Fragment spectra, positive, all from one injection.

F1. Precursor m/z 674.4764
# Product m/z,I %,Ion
69.071,5,C5H9+
83.085,20,C6H11+
95.086,20,C7H11+
109.101,15,C8H13+
121.101,21,C9H13+
135.117,18,C10H15+
149.132,7,C11H17+
223.205,9,C15H27O+
280.263,10,C18H34NO+
533.456,100,C34H61O4+
674.475,39,C36H69NO8P+ precursor
Result: PE 31:2, C36H68NO8P, [M+H]+; phosphatidylethanolamine by its class-specific fragments. Observed at 1175 s.

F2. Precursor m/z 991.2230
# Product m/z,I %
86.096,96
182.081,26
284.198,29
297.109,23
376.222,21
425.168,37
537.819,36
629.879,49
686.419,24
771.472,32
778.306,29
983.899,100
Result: Not annotated. Observed at 1176 s.

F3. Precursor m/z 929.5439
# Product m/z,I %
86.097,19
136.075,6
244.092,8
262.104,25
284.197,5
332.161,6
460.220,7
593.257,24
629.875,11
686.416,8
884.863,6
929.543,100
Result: Unassigned. Observed at 1179 s.

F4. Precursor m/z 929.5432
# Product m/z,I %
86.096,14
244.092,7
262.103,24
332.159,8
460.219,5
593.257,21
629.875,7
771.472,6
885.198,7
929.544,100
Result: No annotation. Observed at 1181 s.

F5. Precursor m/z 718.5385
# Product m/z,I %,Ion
69.070,7,C5H9+
81.070,22,C6H9+
95.085,36,C7H11+
97.101,19,C7H13+
109.101,17,C8H13+
111.117,12,C8H15+
121.101,22,C9H13+
123.117,12,C9H15+
135.117,19,C10H15+
137.133,8,C10H17+
149.132,7,C11H17+
163.147,4,C12H19+
237.222,9,C16H29O+
251.236,10,C17H31O+
294.279,9,C19H36NO+
311.258,14,C19H35O3+
322.191,5,
376.238,10,
378.254,34,
547.471,81,C35H63O4+
577.518,100,C37H69O4+
718.537,44,C39H77NO8P+ precursor
Result: phosphatidylethanolamine; PE 34:1; C39H76NO8P; [M+H]+. Observed at 1186 s.

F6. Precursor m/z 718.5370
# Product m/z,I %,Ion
69.070,8,C5H9+
81.070,23,C6H9+
85.101,10,C6H13+
95.085,36,C7H11+
97.101,21,C7H13+
109.101,19,C8H13+
121.101,23,C9H13+
123.117,14,C9H15+
135.116,21,C10H15+
137.132,8,C10H17+
149.132,9,C11H17+
219.210,6,C16H27+
237.221,9,C16H29O+
251.236,11,C17H31O+
294.279,9,C19H36NO+
311.258,12,C19H35O3+
322.191,5,
325.273,6,C20H37O3+
376.239,10,
378.253,32,
547.471,72,C35H63O4+
577.519,100,C37H69O4+
718.537,41,C39H77NO8P+ precursor
Result: Lipid: PE 34:1 (C39H76NO8P, [M+H]+). Sum composition; the individual chains are not resolved. Observed at 1187 s.

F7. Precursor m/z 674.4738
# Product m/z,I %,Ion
69.070,4,C5H9+
83.086,19,C6H11+
95.086,15,C7H11+
109.101,10,C8H13+
121.101,19,C9H13+
135.116,19,C10H15+
149.132,7,C11H17+
219.211,6,C16H27+
237.221,8,C16H29O+
533.456,100,C34H61O4+
674.475,36,C36H69NO8P+ precursor
Result: PE 31:2, C36H68NO8P, [M+H]+; phosphatidylethanolamine by its class-specific fragments. Observed at 1187 s.

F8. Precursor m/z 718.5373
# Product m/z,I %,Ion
69.070,5,C5H9+
81.070,18,C6H9+
85.101,10,C6H13+
95.085,31,C7H11+
97.101,17,C7H13+
109.101,19,C8H13+
111.117,10,C8H15+
121.101,18,C9H13+
135.117,17,C10H15+
137.132,9,C10H17+
149.132,7,C11H17+
219.211,6,C16H27+
251.237,11,C17H31O+
294.279,9,C19H36NO+
311.258,15,C19H35O3+
325.273,6,C20H37O3+
376.237,8,
378.254,29,
547.472,67,C35H63O4+
577.518,100,C37H69O4+
718.537,42,C39H77NO8P+ precursor
Result: Level 3: PE 34:1 | C39H76NO8P | [M+H]+. Sum composition; the individual chains are not resolved. Observed at 1189 s.

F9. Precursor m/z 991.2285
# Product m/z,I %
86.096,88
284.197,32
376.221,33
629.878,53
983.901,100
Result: Not annotated. Observed at 1190 s.

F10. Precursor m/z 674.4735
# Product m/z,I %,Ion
83.086,17,C6H11+
95.086,18,C7H11+
109.102,12,C8H13+
121.101,25,C9H13+
135.116,21,C10H15+
149.133,7,C11H17+
237.220,7,C16H29O+
280.264,10,C18H34NO+
533.456,100,C34H61O4+
674.473,33,C36H69NO8P+ precursor
Result: phosphatidylethanolamine; PE 31:2; C36H68NO8P; [M+H]+. Observed at 1190 s.

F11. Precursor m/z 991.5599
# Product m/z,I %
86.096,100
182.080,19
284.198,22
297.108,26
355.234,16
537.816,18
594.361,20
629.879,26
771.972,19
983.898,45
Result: No annotation. Observed at 1193 s.

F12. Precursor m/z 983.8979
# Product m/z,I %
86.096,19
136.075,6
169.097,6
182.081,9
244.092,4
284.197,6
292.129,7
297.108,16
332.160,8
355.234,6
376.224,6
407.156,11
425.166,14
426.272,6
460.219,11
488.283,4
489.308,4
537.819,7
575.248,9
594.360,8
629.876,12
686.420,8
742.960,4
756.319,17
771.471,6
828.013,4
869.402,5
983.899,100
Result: No confident match or formula. Observed at 1194 s.

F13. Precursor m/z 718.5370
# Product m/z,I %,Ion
69.070,7,C5H9+
81.070,25,C6H9+
95.085,43,C7H11+
97.101,21,C7H13+
109.101,26,C8H13+
121.101,22,C9H13+
135.117,23,C10H15+
149.132,12,C11H17+
219.211,6,C16H27+
237.221,10,C16H29O+
294.280,12,C19H36NO+
308.175,5,
311.257,16,C19H35O3+
322.192,4,
325.274,6,C20H37O3+
378.253,23,
547.471,78,C35H63O4+
577.518,100,C37H69O4+
718.536,47,C39H77NO8P+ precursor
Result: phosphatidylethanolamine; PE 34:1; C39H76NO8P; [M+H]+. Only the total of carbons and double bonds is known. Observed at 1201 s.

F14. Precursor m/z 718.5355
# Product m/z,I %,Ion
69.070,6,C5H9+
81.070,21,C6H9+
85.101,10,C6H13+
95.085,37,C7H11+
109.101,21,C8H13+
121.101,26,C9H13+
135.116,22,C10H15+
149.132,11,C11H17+
153.128,4,C10H17O+
219.210,5,C16H27+
251.237,11,C17H31O+
294.279,10,C19H36NO+
311.258,14,C19H35O3+
378.255,17,
547.472,67,C35H63O4+
577.518,100,C37H69O4+
718.536,43,C39H77NO8P+ precursor
Result: Lipid: PE 34:1 (C39H76NO8P, [M+H]+). Sum composition; the individual chains are not resolved. Observed at 1204 s.

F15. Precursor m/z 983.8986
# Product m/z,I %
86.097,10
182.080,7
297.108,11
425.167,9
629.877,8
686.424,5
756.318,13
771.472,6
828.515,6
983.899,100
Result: Not annotated. Observed at 1212 s.

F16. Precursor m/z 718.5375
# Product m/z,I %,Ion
69.069,4,C5H9+
83.085,16,C6H11+
95.085,25,C7H11+
109.101,18,C8H13+
121.101,13,C9H13+
135.116,13,C10H15+
233.225,5,
251.235,9,
294.278,11,C19H36NO+
308.175,8,
327.287,5,
378.254,18,
547.471,26,C35H63O4+
577.518,100,C37H69O4+
718.535,46,C39H77NO8P+ precursor
Result: Level 3: PE 34:1 | C39H76NO8P | [M+H]+. Only the total of carbons and double bonds is known. Observed at 1216 s.

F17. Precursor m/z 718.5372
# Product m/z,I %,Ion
81.070,18,C6H9+
95.086,26,C7H11+
109.101,15,C8H13+
135.117,13,C10H15+
251.238,9,C17H31O+
294.280,11,C19H36NO+
308.178,6,
310.191,7,
325.272,7,
378.255,19,
547.472,23,C35H63O4+
577.519,100,C37H69O4+
718.538,45,C39H77NO8P+ precursor
Result: phosphatidylethanolamine; PE 34:1; C39H76NO8P; [M+H]+. Observed at 1217 s.

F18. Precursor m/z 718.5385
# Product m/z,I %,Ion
69.070,5,C5H9+
81.070,19,C6H9+
95.085,27,C7H11+
109.101,17,C8H13+
121.100,13,C9H13+
135.117,13,C10H15+
251.237,11,C17H31O+
294.279,13,C19H36NO+
310.191,7,
327.290,4,C20H39O3+
378.254,23,
547.473,21,C35H63O4+
577.518,100,C37H69O4+
718.537,44,C39H77NO8P+ precursor
Result: phosphatidylethanolamine; PE 34:1; C39H76NO8P; [M+H]+. Observed at 1219 s.

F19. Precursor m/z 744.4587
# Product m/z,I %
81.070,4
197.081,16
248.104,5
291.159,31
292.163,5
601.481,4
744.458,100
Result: Not annotated. Observed at 1237 s.

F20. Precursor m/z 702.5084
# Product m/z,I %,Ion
69.070,9,C5H9+
83.086,24,C6H11+
95.086,30,C7H11+
97.102,19,C7H13+
109.101,18,C8H13+
111.117,11,C8H15+
121.101,23,C9H13+
123.117,12,C9H15+
135.117,26,C10H15+
137.132,9,C10H17+
149.132,13,C11H17+
219.211,7,C16H27+
237.222,16,C16H29O+
251.237,15,C17H31O+
280.263,10,C18H34NO+
311.258,7,C19H35O3+
325.274,6,C20H37O3+
561.487,100,C36H65O4+
702.505,46,C38H73NO8P+ precursor
Result: PE 33:2, C38H72NO8P, [M+H]+; phosphatidylethanolamine by its class-specific fragments. Observed at 1422 s.

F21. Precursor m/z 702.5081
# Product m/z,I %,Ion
69.070,9,C5H9+
81.070,26,C6H9+
95.086,36,C7H11+
109.101,17,C8H13+
111.117,11,C8H15+
121.101,28,C9H13+
135.117,27,C10H15+
149.132,14,C11H17+
163.148,4,C12H19+
219.211,7,C16H27+
251.236,14,C17H31O+
280.264,9,C18H34NO+
561.487,100,C36H65O4+
702.505,47,C38H73NO8P+ precursor
Result: Fragments are those of a phosphatidylethanolamine. Mass fits PE 33:2, C38H72NO8P, as [M+H]+. Sum composition; the individual chains are not resolved. Observed at 1434 s.

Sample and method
Organism: Pseudoalteromonas
Acquired on: impact II
Sample: strain: DL2-H3; extract: Lyophilized; medium: agar
Project: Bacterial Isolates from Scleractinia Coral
